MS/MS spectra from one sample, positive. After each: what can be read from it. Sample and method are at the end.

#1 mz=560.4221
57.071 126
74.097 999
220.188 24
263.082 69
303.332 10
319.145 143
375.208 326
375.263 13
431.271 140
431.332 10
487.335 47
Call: Unknown. Retention 6.4 min.

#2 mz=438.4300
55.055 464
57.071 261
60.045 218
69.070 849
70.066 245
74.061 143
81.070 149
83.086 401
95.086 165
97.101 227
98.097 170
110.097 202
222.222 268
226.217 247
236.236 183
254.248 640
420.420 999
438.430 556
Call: Composition C28H56NO2+; not identified further. Retention 6.4 min.
Fragment ions: 55.055 = C4H7+; 57.071 = C4H9+; 60.045 = C2H6NO+; 69.070 = C5H9+; 70.066 = C4H8N+; 74.061 = C3H8NO+; 81.070 = C6H9+; 83.086 = C6H11+; 95.086 = C7H11+; 97.101 = C7H13+; 98.097 = C6H12N+; 110.097 = C7H12N+; 222.222 = C15H28N+; 226.217 = C14H28NO+; 254.248 = C16H32NO+; 420.420 = C28H54NO+ (loss of H2O); 438.430 = C28H56NO2+ precursor

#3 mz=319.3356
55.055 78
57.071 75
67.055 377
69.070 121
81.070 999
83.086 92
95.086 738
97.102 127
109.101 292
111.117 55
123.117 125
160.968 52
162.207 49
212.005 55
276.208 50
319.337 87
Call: Composition C23H43+; not identified further. Retention 6.5 min.
Fragment ions: 55.055 = C4H7+; 57.071 = C4H9+; 67.055 = C5H7+; 69.070 = C5H9+; 81.070 = C6H9+; 83.086 = C6H11+; 95.086 = C7H11+; 97.102 = C7H13+; 109.101 = C8H13+; 111.117 = C8H15+; 123.117 = C9H15+; 319.337 = C23H43+ precursor

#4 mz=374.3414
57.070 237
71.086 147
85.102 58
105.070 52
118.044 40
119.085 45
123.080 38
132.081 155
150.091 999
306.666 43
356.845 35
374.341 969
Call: Ion C25H44NO+, likely [M+H]+ of C25H43NO; structure open. Retention 6.5 min.
Fragment ions: 57.070 = C4H9+; 71.086 = C5H11+; 85.102 = C6H13+; 105.070 = C8H9+; 119.085 = C9H11+; 132.081 = C9H10N+; 150.091 = C9H12NO+; 374.341 = C25H44NO+ precursor
Chance of each structure for C25H43NO [M+H]+: CCCCCCCCCCCCCCCCNC(=O)c1ccc(CC)cc1 (in silico), p=0.10; not listed, p=0.90

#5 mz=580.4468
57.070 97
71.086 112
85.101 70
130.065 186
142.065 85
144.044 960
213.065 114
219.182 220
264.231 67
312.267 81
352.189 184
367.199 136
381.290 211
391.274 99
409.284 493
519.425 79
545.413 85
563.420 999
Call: Best ion formula, uncertain: C36H58N3O3+. Retention 6.5 min.
Fragment ions: 57.070 = C4H9+; 71.086 = C5H11+; 85.101 = C6H13+; 130.065 = C9H8N+; 142.065 = C10H8N+; 144.044 = C9H6NO+; 213.065 = C12H9N2O2+; 381.290 = C25H37N2O+; 391.274 = C26H35N2O+; 409.284 = C26H37N2O2+; 563.420 = C36H55N2O3+ (loss of NH3)

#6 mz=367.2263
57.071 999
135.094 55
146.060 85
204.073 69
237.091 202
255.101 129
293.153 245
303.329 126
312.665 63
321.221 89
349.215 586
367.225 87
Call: Composition C24H31O3+; not identified further. Retention 6.5 min.
Fragment ions: 57.071 = C4H9+; 237.091 = C16H13O2+; 255.101 = C16H15O3+; 293.153 = C20H21O2+ (loss of C4H10O); 321.221 = C23H29O+ (loss of CH2O2); 349.215 = C24H29O2+ (loss of H2O); 367.225 = C24H31O3+ precursor

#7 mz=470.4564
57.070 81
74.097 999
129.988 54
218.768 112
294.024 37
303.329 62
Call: Composition C29H60NO3+; not identified further. Retention 6.5 min.
Fragment ions: 57.070 = C4H9+; 74.097 = C4H12N+

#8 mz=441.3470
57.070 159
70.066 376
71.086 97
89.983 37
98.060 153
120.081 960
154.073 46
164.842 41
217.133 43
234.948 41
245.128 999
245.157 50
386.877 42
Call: Best ion formula, uncertain: C28H45N2O2+. Retention 6.6 min.
Fragment ions: 57.070 = C4H9+; 70.066 = C4H8N+; 71.086 = C5H11+; 98.060 = C5H8NO+; 120.081 = C8H10N+; 217.133 = C13H17N2O+; 245.128 = C14H17N2O2+

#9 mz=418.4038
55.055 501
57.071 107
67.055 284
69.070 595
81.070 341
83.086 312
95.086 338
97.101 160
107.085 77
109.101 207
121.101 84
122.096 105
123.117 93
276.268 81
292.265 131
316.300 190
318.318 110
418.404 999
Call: Composition C28H52NO+; not identified further. Retention 6.6 min.
Fragment ions: 55.055 = C4H7+; 57.071 = C4H9+; 67.055 = C5H7+; 69.070 = C5H9+; 81.070 = C6H9+; 83.086 = C6H11+; 95.086 = C7H11+; 97.101 = C7H13+; 107.085 = C8H11+; 109.101 = C8H13+; 121.101 = C9H13+; 122.096 = C8H12N+; 123.117 = C9H15+; 276.268 = C19H34N+; 292.265 = C19H34NO+; 316.300 = C22H38N+; 418.404 = C28H52NO+ precursor

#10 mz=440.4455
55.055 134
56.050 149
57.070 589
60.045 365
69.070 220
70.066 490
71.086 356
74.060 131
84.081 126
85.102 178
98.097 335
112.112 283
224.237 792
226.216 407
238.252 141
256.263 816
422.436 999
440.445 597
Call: Composition C28H58NO2+; not identified further. Retention 6.7 min.
Fragment ions: 55.055 = C4H7+; 56.050 = C3H6N+; 57.070 = C4H9+; 60.045 = C2H6NO+; 69.070 = C5H9+; 70.066 = C4H8N+; 71.086 = C5H11+; 74.060 = C3H8NO+; 84.081 = C5H10N+; 85.102 = C6H13+; 98.097 = C6H12N+; 112.112 = C7H14N+; 224.237 = C15H30N+; 226.216 = C14H28NO+; 238.252 = C16H32N+; 256.263 = C16H34NO+; 422.436 = C28H56NO+ (loss of H2O); 440.445 = C28H58NO2+ precursor

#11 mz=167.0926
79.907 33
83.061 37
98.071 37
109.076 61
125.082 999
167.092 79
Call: Ion C7H11N4O+, likely [M+H]+ of C7H10N4O; structure open. Retention 6.8 min.
Fragment ions: 109.076 = C6H9N2+ (loss of CH2N2O); 125.082 = C5H9N4+ (loss of C2H2O); 167.092 = C7H11N4O+ precursor
Chance of each structure for C7H10N4O [M+H]+: CC(=O)Nc1ncc(C)c(N)n1 (in silico), p=0.12; CC(=O)Nc1nnc(C)c(C)n1 (in silico), p=0.07; not listed, p=0.81

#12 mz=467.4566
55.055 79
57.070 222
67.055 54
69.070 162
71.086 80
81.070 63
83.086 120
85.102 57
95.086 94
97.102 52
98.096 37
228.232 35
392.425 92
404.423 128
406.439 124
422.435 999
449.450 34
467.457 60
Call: Composition C29H59N2O2+; not identified further. Retention 6.9 min.
Fragment ions: 55.055 = C4H7+; 57.070 = C4H9+; 67.055 = C5H7+; 69.070 = C5H9+; 71.086 = C5H11+; 81.070 = C6H9+; 83.086 = C6H11+; 85.102 = C6H13+; 95.086 = C7H11+; 97.102 = C7H13+; 392.425 = C27H54N+ (loss of C2H5NO2); 422.435 = C28H56NO+ (loss of CH3NO); 467.457 = C29H59N2O2+ precursor

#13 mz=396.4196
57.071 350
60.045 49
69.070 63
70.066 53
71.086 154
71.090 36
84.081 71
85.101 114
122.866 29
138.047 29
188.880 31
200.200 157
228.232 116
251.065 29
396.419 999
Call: Ion C26H54NO+, likely [M+H]+ of C26H53NO; structure open. Retention 7.0 min.
Fragment ions: 57.071 = C4H9+; 60.045 = C2H6NO+; 69.070 = C5H9+; 70.066 = C4H8N+; 71.086 = C5H11+; 84.081 = C5H10N+; 85.101 = C6H13+; 228.232 = C14H30NO+; 396.419 = C26H54NO+ precursor

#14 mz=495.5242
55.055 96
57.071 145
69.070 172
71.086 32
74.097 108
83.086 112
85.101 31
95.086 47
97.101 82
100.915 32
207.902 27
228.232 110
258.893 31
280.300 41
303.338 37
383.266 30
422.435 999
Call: Composition C32H67N2O+; not identified further. Retention 7.1 min.
Fragment ions: 55.055 = C4H7+; 57.071 = C4H9+; 69.070 = C5H9+; 74.097 = C4H12N+; 83.086 = C6H11+; 95.086 = C7H11+; 97.101 = C7H13+; 228.232 = C14H30NO+; 280.300 = C19H38N+; 422.435 = C28H56NO+ (loss of C4H11N)

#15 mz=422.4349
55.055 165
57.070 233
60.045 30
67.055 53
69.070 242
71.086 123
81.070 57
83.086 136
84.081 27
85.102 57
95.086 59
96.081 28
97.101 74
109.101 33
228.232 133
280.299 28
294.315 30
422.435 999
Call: Composition C28H56NO+; not identified further. Co-elutes with scan 14, which gives this ion as a fragment: possibly formed in the source. Retention 7.1 min.
Fragment ions: 55.055 = C4H7+; 57.070 = C4H9+; 60.045 = C2H6NO+; 67.055 = C5H7+; 69.070 = C5H9+; 71.086 = C5H11+; 81.070 = C6H9+; 83.086 = C6H11+; 84.081 = C5H10N+; 85.102 = C6H13+; 95.086 = C7H11+; 96.081 = C6H10N+; 97.101 = C7H13+; 109.101 = C8H13+; 228.232 = C14H30NO+; 280.299 = C19H38N+; 294.315 = C20H40N+; 422.435 = C28H56NO+ precursor

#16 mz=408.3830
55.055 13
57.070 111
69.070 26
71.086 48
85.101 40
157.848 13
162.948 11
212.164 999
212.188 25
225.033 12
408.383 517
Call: Composition C26H50NO2+; not identified further. Retention 7.2 min.
Fragment ions: 57.070 = C4H9+; 71.086 = C5H11+; 212.164 = C12H22NO2+; 408.383 = C26H50NO2+ precursor

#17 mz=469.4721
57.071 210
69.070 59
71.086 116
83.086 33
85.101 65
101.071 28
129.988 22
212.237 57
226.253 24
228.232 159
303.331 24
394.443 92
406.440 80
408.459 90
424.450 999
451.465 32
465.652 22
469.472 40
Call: Ion C29H61N2O2+, likely [M+H]+ of C29H60N2O2; structure open. Likely class: Carboxylic acids and derivatives. Retention 7.2 min.
Fragment ions: 57.071 = C4H9+; 69.070 = C5H9+; 71.086 = C5H11+; 85.101 = C6H13+; 212.237 = C14H30N+; 228.232 = C14H30NO+; 406.440 = C28H56N+ (loss of CH5NO2); 424.450 = C28H58NO+ (loss of CH3NO); 469.472 = C29H61N2O2+ precursor

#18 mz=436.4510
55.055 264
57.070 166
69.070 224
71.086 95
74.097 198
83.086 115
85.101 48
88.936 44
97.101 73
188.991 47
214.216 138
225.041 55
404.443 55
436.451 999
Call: Composition C29H58NO+; not identified further. Retention 7.4 min.
Fragment ions: 55.055 = C4H7+; 57.070 = C4H9+; 69.070 = C5H9+; 71.086 = C5H11+; 74.097 = C4H12N+; 83.086 = C6H11+; 85.101 = C6H13+; 97.101 = C7H13+; 214.216 = C13H28NO+; 436.451 = C29H58NO+ precursor

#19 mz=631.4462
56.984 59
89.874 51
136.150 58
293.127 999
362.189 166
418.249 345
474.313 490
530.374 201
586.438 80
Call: No confident match or formula. Retention 7.4 min.

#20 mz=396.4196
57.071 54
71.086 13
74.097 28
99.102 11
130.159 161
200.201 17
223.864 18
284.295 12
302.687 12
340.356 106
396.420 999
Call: Ion C26H54NO+, likely [M+H]+ of C26H53NO; structure open. Likely class: Fatty Acyls. Retention 7.4 min.
Fragment ions: 57.071 = C4H9+; 71.086 = C5H11+; 74.097 = C4H12N+; 130.159 = C8H20N+; 200.201 = C12H26NO+; 284.295 = C18H38NO+; 396.420 = C26H54NO+ precursor
Chance of each structure for C26H53NO [M+H]+: N,N-dibutyloctadecanamide, CCCCCCCCCCCCCCCCCC(=O)N(CCCC)CCCC, p=0.35; N,N-bis(2-methylpropyl)octadecanamide, CCCCCCCCCCCCCCCCCC(=O)N(CC(C)C)CC(C)C, p=0.07; not listed, p=0.58

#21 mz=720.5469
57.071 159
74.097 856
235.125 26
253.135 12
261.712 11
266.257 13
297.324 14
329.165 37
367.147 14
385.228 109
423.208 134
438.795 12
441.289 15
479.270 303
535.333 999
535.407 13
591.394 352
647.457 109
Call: No confident match or formula. Retention 7.8 min.

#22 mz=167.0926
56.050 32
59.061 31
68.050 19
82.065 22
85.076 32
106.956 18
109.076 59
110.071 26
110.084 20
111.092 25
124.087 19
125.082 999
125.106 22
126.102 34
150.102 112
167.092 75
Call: Ion C7H11N4O+, likely [M+H]+ of C7H10N4O; structure open. Likely class: Organonitrogen compounds. Retention 7.9 min.
Fragment ions: 109.076 = C6H9N2+ (loss of CH2N2O); 125.082 = C5H9N4+ (loss of C2H2O); 167.092 = C7H11N4O+ precursor
Chance of each structure for C7H10N4O [M+H]+: CC(=O)Nc1nc(C)nc(C)n1 (in silico), p=0.06; CC(=O)Nc1nnc(C)c(C)n1 (in silico), p=0.05; N-[6-(methylamino)pyrimidin-4-yl]acetamide, CNc1cc(NC(C)=O)ncn1, p=0.04; not listed, p=0.85

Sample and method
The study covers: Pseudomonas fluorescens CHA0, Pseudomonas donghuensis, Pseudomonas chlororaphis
Mass spectrometer: Q Exactive HF
Study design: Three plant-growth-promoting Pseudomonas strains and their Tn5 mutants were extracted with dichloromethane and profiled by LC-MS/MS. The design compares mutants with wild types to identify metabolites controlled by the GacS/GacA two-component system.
Preparation in this study: Dichloromethane extraction of bacterial cultures; Q Exactive HF LC-MS/MS.
Sample: extract: dichloromethane
Title: Soil Pseudomonas - GAC signal identification
